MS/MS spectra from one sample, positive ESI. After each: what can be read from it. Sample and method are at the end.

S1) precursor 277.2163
{m_z:67.0548 RelativeIntensity:0.309 ion:C5H7+, m_z:79.0547 RelativeIntensity:0.569 ion:C6H7+, m_z:81.0705 RelativeIntensity:0.400 ion:C6H9+, m_z:93.0703 RelativeIntensity:1.000 ion:C7H9+, m_z:95.0860 RelativeIntensity:0.420 ion:C7H11+, m_z:107.0857 RelativeIntensity:0.753 ion:C8H11+, m_z:121.1014 RelativeIntensity:0.615 ion:C9H13+, m_z:133.1011 RelativeIntensity:0.220 ion:C10H13+, m_z:135.1168 RelativeIntensity:0.688 ion:C10H15+, m_z:149.1326 RelativeIntensity:0.261 ion:C11H17+}
Which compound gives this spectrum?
C18H30O3, seen as [M+H-H2O]+: FA 18:3;O. The places of the oxygens and of any double bond are not determined. (fatty acid). Eluted at 5.4 min.

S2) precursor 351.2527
{m_z:67.0548 RelativeIntensity:0.519 ion:C5H7+, m_z:71.0860 RelativeIntensity:1.000 ion:C5H11+, m_z:79.0547 RelativeIntensity:0.444 ion:C6H7+, m_z:81.0703 RelativeIntensity:0.661 ion:C6H9+, m_z:93.0702 RelativeIntensity:0.726 ion:C7H9+, m_z:95.0859 RelativeIntensity:0.537 ion:C7H11+, m_z:99.0807 RelativeIntensity:0.545, m_z:107.0858 RelativeIntensity:0.499 ion:C8H11+, m_z:135.1169 RelativeIntensity:0.338 ion:C10H15+, m_z:179.1427 RelativeIntensity:0.565}
What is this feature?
C21H34O4, [M+H]+: 10-Gingerol or an isomer (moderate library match). CCCCCCCCCC(O)CC(=O)CCc1ccc(O)c(OC)c1 Chain, branch and double-bond positions are not determined. Belongs to Benzenoids > Phenols. Eluted at 5.4 min.

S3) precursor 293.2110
{m_z:55.0549 RelativeIntensity:0.717 ion:C4H7+, m_z:67.0548 RelativeIntensity:0.463 ion:C5H7+, m_z:79.0547 RelativeIntensity:0.511 ion:C6H7+, m_z:81.0703 RelativeIntensity:0.480 ion:C6H9+, m_z:93.0703 RelativeIntensity:0.448 ion:C7H9+, m_z:95.0495 RelativeIntensity:1.000 ion:C6H7O+, m_z:107.0493 RelativeIntensity:0.740 ion:C7H7O+, m_z:107.0858 RelativeIntensity:0.573 ion:C8H11+, m_z:137.0959 RelativeIntensity:0.524 ion:C9H13O+, m_z:149.0959 RelativeIntensity:0.836 ion:C10H13O+}
What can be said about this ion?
FA 18:3;O2, C18H30O4, [M+H-H2O]+ (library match). Only the carbons, unsaturation and extra oxygens of the chain are known. Eluted at 4.4 min.

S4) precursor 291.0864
{m_z:63.9648 RelativeIntensity:0.096, m_z:123.0443 RelativeIntensity:0.550 ion:C7H7O2+, m_z:139.0391 RelativeIntensity:1.000 ion:C7H7O3+, m_z:147.0440 RelativeIntensity:0.230 ion:C9H7O2+, m_z:161.0597 RelativeIntensity:0.069 ion:C10H9O2+, m_z:165.0549 RelativeIntensity:0.091 ion:C9H9O3+, m_z:179.0701 RelativeIntensity:0.064 ion:C10H11O3+, m_z:207.0652 RelativeIntensity:0.145 ion:C11H11O4+ loss of C4H4O2}
Annotation?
C15H14O6, seen as [M+H]+. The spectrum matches epicatechin, Oc1cc(O)c2c(c1)OC(c1ccc(O)c(O)c1)C(O)C2 (MSI level 2). The isomer 3`,4,4`,5,7-Pentahydroxyflavan (Oc1cc(O)c2c(c1)OC(c1ccc(O)c(O)c1)CC2O) fits about as well. Eluted at 1.3 min.

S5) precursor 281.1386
{m_z:145.1013 RelativeIntensity:0.243 ion:C11H13+, m_z:147.1169 RelativeIntensity:0.246 ion:C11H15+, m_z:161.1324 RelativeIntensity:0.295 ion:C12H17+, m_z:171.1168 RelativeIntensity:0.654 ion:C13H15+, m_z:173.1324 RelativeIntensity:0.259, m_z:189.1274 RelativeIntensity:0.742 ion:C13H17O+ loss of C2H4O4, m_z:199.1115 RelativeIntensity:0.220 ion:C14H15O+ loss of CH6O4, m_z:217.1223 RelativeIntensity:1.000 ion:C14H17O2+ loss of CH2O2 + H2O, m_z:235.1328 RelativeIntensity:0.248 ion:C14H19O3+ loss of CH2O2, m_z:281.1391 RelativeIntensity:0.536 ion:C15H21O5+ (precursor)}
What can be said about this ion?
[M+H]+ of C15H20O5; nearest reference C1CC2C(C)C(=O)OC2C2C(C)C(O)C(=O)C(=O)C12C, or a close isomer. Eluted at 2.7 min.

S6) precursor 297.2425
{m_z:67.0549 RelativeIntensity:0.801 ion:C5H7+, m_z:69.0704 RelativeIntensity:0.503 ion:C5H9+, m_z:81.0704 RelativeIntensity:1.000 ion:C6H9+, m_z:83.0860 RelativeIntensity:0.381 ion:C6H11+, m_z:93.0702 RelativeIntensity:0.401 ion:C7H9+, m_z:95.0860 RelativeIntensity:0.837 ion:C7H11+, m_z:97.1016 RelativeIntensity:0.665 ion:C7H13+, m_z:107.0856 RelativeIntensity:0.444 ion:C8H11+, m_z:109.1014 RelativeIntensity:0.621 ion:C8H13+, m_z:125.0960 RelativeIntensity:0.562 ion:C8H13O+}
What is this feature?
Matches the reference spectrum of FA 18:2;O: C18H32O3, ion [M+H]+. The places of the oxygens and of any double bond are not determined. Belongs to fatty acid. Eluted at 5.0 min.

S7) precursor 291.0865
{m_z:63.9789 RelativeIntensity:0.074, m_z:123.0442 RelativeIntensity:0.532 ion:C7H7O2+, m_z:139.0390 RelativeIntensity:1.000 ion:C7H7O3+, m_z:147.0441 RelativeIntensity:0.243 ion:C9H7O2+, m_z:161.0597 RelativeIntensity:0.062 ion:C10H9O2+, m_z:165.0546 RelativeIntensity:0.117 ion:C9H9O3+, m_z:179.0703 RelativeIntensity:0.049 ion:C10H11O3+, m_z:207.0652 RelativeIntensity:0.144 ion:C11H11O4+ loss of C4H4O2}
Best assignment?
C15H14O6, seen as [M+H]+. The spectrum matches epicatechin, c1(O)ccc(C2Oc3cc(O)cc(O)c3CC2O)cc1O (MSI level 2). Could also be 3`,4,4`,5,7-Pentahydroxyflavan (Oc1cc(O)c2c(c1)OC(c1ccc(O)c(O)c1)CC2O). Eluted at 1.5 min.

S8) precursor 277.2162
{m_z:57.0706 RelativeIntensity:0.284 ion:C4H9+, m_z:67.0548 RelativeIntensity:0.347 ion:C5H7+, m_z:79.0547 RelativeIntensity:0.492 ion:C6H7+, m_z:81.0703 RelativeIntensity:0.475 ion:C6H9+, m_z:93.0702 RelativeIntensity:1.000 ion:C7H9+, m_z:95.0858 RelativeIntensity:0.375 ion:C7H11+, m_z:107.0857 RelativeIntensity:0.637 ion:C8H11+, m_z:121.1010 RelativeIntensity:0.758 ion:C9H13+, m_z:135.1169 RelativeIntensity:0.663 ion:C10H15+, m_z:149.1326 RelativeIntensity:0.277 ion:C11H17+}
Identity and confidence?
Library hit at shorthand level: FA 18:3;O | C18H30O3 | [M+H-H2O]+. Eluted at 5.3 min.

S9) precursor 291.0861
{m_z:63.9262 RelativeIntensity:0.049, m_z:123.0442 RelativeIntensity:0.507 ion:C7H7O2+, m_z:139.0389 RelativeIntensity:1.000 ion:C7H7O3+, m_z:147.0440 RelativeIntensity:0.251 ion:C9H7O2+, m_z:161.0595 RelativeIntensity:0.068 ion:C10H9O2+, m_z:165.0546 RelativeIntensity:0.103 ion:C9H9O3+, m_z:179.0702 RelativeIntensity:0.051 ion:C10H11O3+, m_z:207.0650 RelativeIntensity:0.156 ion:C11H11O4+ loss of C4H4O2}
Which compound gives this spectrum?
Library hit: epicatechin; C15H14O6; [M+H]+; Oc1cc(O)c2c(c1)OC(c1ccc(O)c(O)c1)C(O)C2. Could also be 3`,4,4`,5,7-Pentahydroxyflavan (Oc1cc(O)c2c(c1)OC(c1ccc(O)c(O)c1)CC2O). Eluted at 1.2 min.

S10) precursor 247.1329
{m_z:93.0702 RelativeIntensity:0.292 ion:C7H9+, m_z:109.0651 RelativeIntensity:0.361 ion:C7H9O+, m_z:131.0855 RelativeIntensity:0.678 ion:C10H11+, m_z:145.1011 RelativeIntensity:0.454 ion:C11H13+, m_z:159.0804 RelativeIntensity:0.499 ion:C11H11O+ loss of C4H8O2, m_z:173.0961 RelativeIntensity:1.000 ion:C12H13O+ loss of C3H6O2, m_z:173.1323 RelativeIntensity:0.500 ion:C13H17+ loss of C2H2O3, m_z:183.1167 RelativeIntensity:0.301 ion:C14H15+ loss of CH2O2 + H2O, m_z:201.1272 RelativeIntensity:0.612 ion:C14H17O+ loss of CH2O2, m_z:247.1327 RelativeIntensity:0.634 ion:C15H19O3+ (precursor)}
What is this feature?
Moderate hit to Leucodin, CC1=C2C(=O)CC(C)=C2C2OC(=O)C(C)C2CC1; C15H18O3 as [M+H]+. The formula is firmer than the structure. Eluted at 2.0 min.

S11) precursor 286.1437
{m_z:69.0704 RelativeIntensity:0.055 ion:C5H9+, m_z:112.0759 RelativeIntensity:0.077 ion:C6H10NO+ (piece *C(=O)N1CCCCC1), m_z:135.0441 RelativeIntensity:0.162 ion:C8H7O2+, m_z:171.0443 RelativeIntensity:0.047 ion:C11H7O2+, m_z:201.0545 RelativeIntensity:1.000 ion:C12H9O3+ (piece *C(=O)C=CC=Cc1ccc2c(c1)OCO2), m_z:240.2318 RelativeIntensity:0.047, m_z:286.1435 RelativeIntensity:0.179 ion:C17H20NO3+ (precursor)}
What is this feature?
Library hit: Piperine; C17H19NO3; [M+H]+; O=C(C=CC=Cc1ccc2c(c1)OCO2)N1CCCCC1. Isomers are not excluded. Eluted at 4.5 min.

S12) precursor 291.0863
{m_z:123.0442 RelativeIntensity:0.531 ion:C7H7O2+, m_z:139.0390 RelativeIntensity:1.000 ion:C7H7O3+, m_z:147.0441 RelativeIntensity:0.224 ion:C9H7O2+, m_z:161.0599 RelativeIntensity:0.071 ion:C10H9O2+, m_z:165.0548 RelativeIntensity:0.097 ion:C9H9O3+, m_z:179.0702 RelativeIntensity:0.049 ion:C10H11O3+, m_z:207.0652 RelativeIntensity:0.154 ion:C11H11O4+ loss of C4H4O2}
Best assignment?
[M+H]+ of epicatechin (C15H14O6); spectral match. Oc1cc(O)c2c(c1)OC(c1ccc(O)c(O)c1)C(O)C2 Could also be 3`,4,4`,5,7-Pentahydroxyflavan (Oc1cc(O)c2c(c1)OC(c1ccc(O)c(O)c1)CC2O). (Flavonoids). Eluted at 1.4 min.

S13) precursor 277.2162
{m_z:67.0549 RelativeIntensity:0.264 ion:C5H7+, m_z:79.0548 RelativeIntensity:0.593 ion:C6H7+, m_z:81.0705 RelativeIntensity:0.392 ion:C6H9+, m_z:93.0704 RelativeIntensity:1.000 ion:C7H9+, m_z:95.0860 RelativeIntensity:0.328 ion:C7H11+, m_z:107.0859 RelativeIntensity:0.697 ion:C8H11+, m_z:121.1014 RelativeIntensity:0.758 ion:C9H13+, m_z:133.1013 RelativeIntensity:0.185 ion:C10H13+, m_z:135.1170 RelativeIntensity:0.737 ion:C10H15+, m_z:149.1323 RelativeIntensity:0.256 ion:C11H17+}
Best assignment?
FA 18:3;O, C18H30O3, [M+H-H2O]+ (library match). The places of the oxygens and of any double bond are not determined. Class: fatty acid. Eluted at 5.4 min.

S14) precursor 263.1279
{m_z:119.0858 RelativeIntensity:0.446 ion:C9H11+, m_z:147.0804 RelativeIntensity:0.590 ion:C10H11O+, m_z:159.0805 RelativeIntensity:0.566 ion:C11H11O+, m_z:161.0962 RelativeIntensity:0.498 ion:C11H13O+, m_z:175.0754 RelativeIntensity:1.000 ion:C11H11O2+ loss of C4H8O2, m_z:189.1274 RelativeIntensity:0.578 ion:C13H17O+ loss of C2H2O3, m_z:199.1117 RelativeIntensity:0.377 ion:C14H15O+ loss of CH2O2 + H2O, m_z:203.0703 RelativeIntensity:0.378 ion:C12H11O3+ loss of C3H8O, m_z:217.1222 RelativeIntensity:0.412 ion:C14H17O2+ loss of CH2O2, m_z:263.1278 RelativeIntensity:0.396 ion:C15H19O4+ (precursor)}
Which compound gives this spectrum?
[M+H]+ of C15H18O4. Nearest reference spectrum 9-(hydroxymethyl)-3,6-dimethyl-3,3a,4,5,9a,9b-hexahydroazuleno[4,5-b]furan-2,7-dione, CC1=C2C(=O)C=C(CO)C2C2OC(=O)C(C)C2CC1; the fit is partial, so an isomer is as likely. The isomer CC1C(=O)OC2C3=C(CO)C(=O)C=CC3(C)CCC12 fits about as well. Compound class: Organoheterocyclic compounds / Lactones. Eluted at 1.9 min.

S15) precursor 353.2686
{m_z:67.0548 RelativeIntensity:0.703 ion:C5H7+, m_z:79.0548 RelativeIntensity:0.313 ion:C6H7+, m_z:81.0704 RelativeIntensity:1.000 ion:C6H9+, m_z:93.0704 RelativeIntensity:0.618 ion:C7H9+, m_z:95.0859 RelativeIntensity:0.894 ion:C7H11+, m_z:107.0857 RelativeIntensity:0.607 ion:C8H11+, m_z:109.1016 RelativeIntensity:0.423 ion:C8H13+, m_z:121.1013 RelativeIntensity:0.515 ion:C9H13+, m_z:131.0859 RelativeIntensity:0.365 ion:C10H11+, m_z:135.1170 RelativeIntensity:0.429 ion:C10H15+}
What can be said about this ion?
MG 18:3, C21H36O4, [M+H]+ (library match). The chain is known only by its carbons and double bonds. (monoacylglycerol). Eluted at 5.3 min.

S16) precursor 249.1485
{m_z:93.0701 RelativeIntensity:0.379 ion:C7H9+, m_z:119.0857 RelativeIntensity:0.203 ion:C9H11+, m_z:121.1013 RelativeIntensity:0.271 ion:C9H13+, m_z:157.1011 RelativeIntensity:0.425 ion:C12H13+ loss of C3H8O3, m_z:161.0956 RelativeIntensity:0.250 ion:C11H13O+ loss of C4H8O2, m_z:173.0958 RelativeIntensity:0.341 ion:C12H13O+ loss of C3H8O2, m_z:175.1115 RelativeIntensity:1.000 ion:C12H15O+ loss of C3H6O2, m_z:185.1319 RelativeIntensity:0.278 ion:C14H17+ loss of CH2O2 + H2O, m_z:203.1430 RelativeIntensity:0.485 ion:C14H19O+ loss of CH2O2, m_z:249.1477 RelativeIntensity:0.375 ion:C15H21O3+ (precursor)}
Which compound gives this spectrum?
Level 3: C15H20O3 | [M+H]+ | Damsin or isomer | C=C1C(=O)OC2C1CCC(C)C1CCC(=O)C12C. Eluted at 3.3 min.

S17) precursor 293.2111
{m_z:55.0549 RelativeIntensity:0.561 ion:C4H7+, m_z:79.0547 RelativeIntensity:0.515 ion:C6H7+, m_z:81.0703 RelativeIntensity:0.526 ion:C6H9+, m_z:93.0702 RelativeIntensity:0.491 ion:C7H9+, m_z:95.0495 RelativeIntensity:0.896 ion:C6H7O+, m_z:107.0493 RelativeIntensity:0.480 ion:C7H7O+, m_z:107.0856 RelativeIntensity:0.741 ion:C8H11+, m_z:137.0959 RelativeIntensity:0.597 ion:C9H13O+, m_z:149.0959 RelativeIntensity:1.000 ion:C10H13O+, m_z:163.1115 RelativeIntensity:0.498 ion:C11H15O+}
Best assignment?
C18H30O4, seen as [M+H-H2O]+: FA 18:3;O2. The places of the oxygens and of any double bond are not determined. (fatty acid). Eluted at 4.4 min.

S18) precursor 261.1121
{m_z:131.0856 RelativeIntensity:0.280 ion:C10H11+, m_z:159.0804 RelativeIntensity:0.211 ion:C11H11O+, m_z:159.1169 RelativeIntensity:0.269 ion:C12H15+, m_z:169.1009 RelativeIntensity:0.352 ion:C13H13+ loss of C2H4O4, m_z:173.0962 RelativeIntensity:0.243 ion:C12H13O+ loss of C3H4O3, m_z:187.1116 RelativeIntensity:0.538 ion:C13H15O+ loss of C2H2O3, m_z:197.0963 RelativeIntensity:0.481 ion:C14H13O+ loss of CH2O2 + H2O, m_z:215.1063 RelativeIntensity:1.000 ion:C14H15O2+ loss of CH2O2, m_z:243.1022 RelativeIntensity:0.304 ion:C15H15O3+ loss of H2O, m_z:261.1106 RelativeIntensity:0.222 ion:C15H17O4+ (precursor)}
What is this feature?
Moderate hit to 8,9-epoxy-14-oxo-germacra-1,10E,4,5Z,7,11-trienolide, C=C1C(=O)OC2C=C(C)CCC=C(C=O)C3OC3C12; C15H16O4 as [M+H]+. The formula is firmer than the structure. Could also be C=C1C(=O)OC2C1CC=C(C)C1C(=O)C=C(CO)C12. Eluted at 1.1 min.

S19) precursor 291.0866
{m_z:123.0442 RelativeIntensity:0.514 ion:C7H7O2+, m_z:139.0390 RelativeIntensity:1.000 ion:C7H7O3+, m_z:147.0440 RelativeIntensity:0.219 ion:C9H7O2+, m_z:161.0595 RelativeIntensity:0.060 ion:C10H9O2+, m_z:165.0544 RelativeIntensity:0.098 ion:C9H9O3+, m_z:179.0700 RelativeIntensity:0.052 ion:C10H11O3+, m_z:207.0653 RelativeIntensity:0.146 ion:C11H11O4+ loss of C4H4O2}
Which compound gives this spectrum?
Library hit: epicatechin; C15H14O6; [M+H]+; Oc1cc(O)c2c(c1)OC(c1ccc(O)c(O)c1)C(O)C2. Ambiguous: 3`,4,4`,5,7-Pentahydroxyflavan (Oc1cc(O)c2c(c1)OC(c1ccc(O)c(O)c1)CC2O) fits too. Eluted at 1.6 min.

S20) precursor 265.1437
{m_z:119.0858 RelativeIntensity:0.116 ion:C9H11+, m_z:131.0857 RelativeIntensity:0.166 ion:C10H11+, m_z:135.1170 RelativeIntensity:0.127, m_z:145.1013 RelativeIntensity:0.342 ion:C11H13+, m_z:157.1013 RelativeIntensity:0.116, m_z:163.1118 RelativeIntensity:0.359 ion:C11H15O+, m_z:173.0963 RelativeIntensity:0.465 ion:C12H13O+ loss of C3H8O3, m_z:191.1068 RelativeIntensity:1.000 ion:C12H15O2+ loss of C3H6O2, m_z:201.1276 RelativeIntensity:0.205 ion:C14H17O+ loss of CH2O2 + H2O, m_z:247.1328 RelativeIntensity:0.174 ion:C15H19O3+ loss of H2O}
Which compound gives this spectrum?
Formula C15H20O4, ion [M+H]+. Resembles 3a-hydroxy-3,5a,9-trimethyl-3,4,5,6,7,9b-hexahydrobenzo[g][1]benzofuran-2,8-dione (CC1=C2C3OC(=O)C(C)C3(O)CCC2(C)CCC1=O) but not peak for peak; possibly an isomer. Class: Lipids and lipid-like molecules > Prenol lipids. Eluted at 1.5 min.

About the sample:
Sample origin: Euphorbiaceae
Instrument: Q-Exactive Plus
Preparation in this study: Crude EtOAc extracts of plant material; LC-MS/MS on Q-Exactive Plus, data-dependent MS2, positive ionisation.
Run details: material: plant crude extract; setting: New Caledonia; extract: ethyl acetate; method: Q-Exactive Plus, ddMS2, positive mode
Project: New Caledonian Euphorbiaceae part2
Accession: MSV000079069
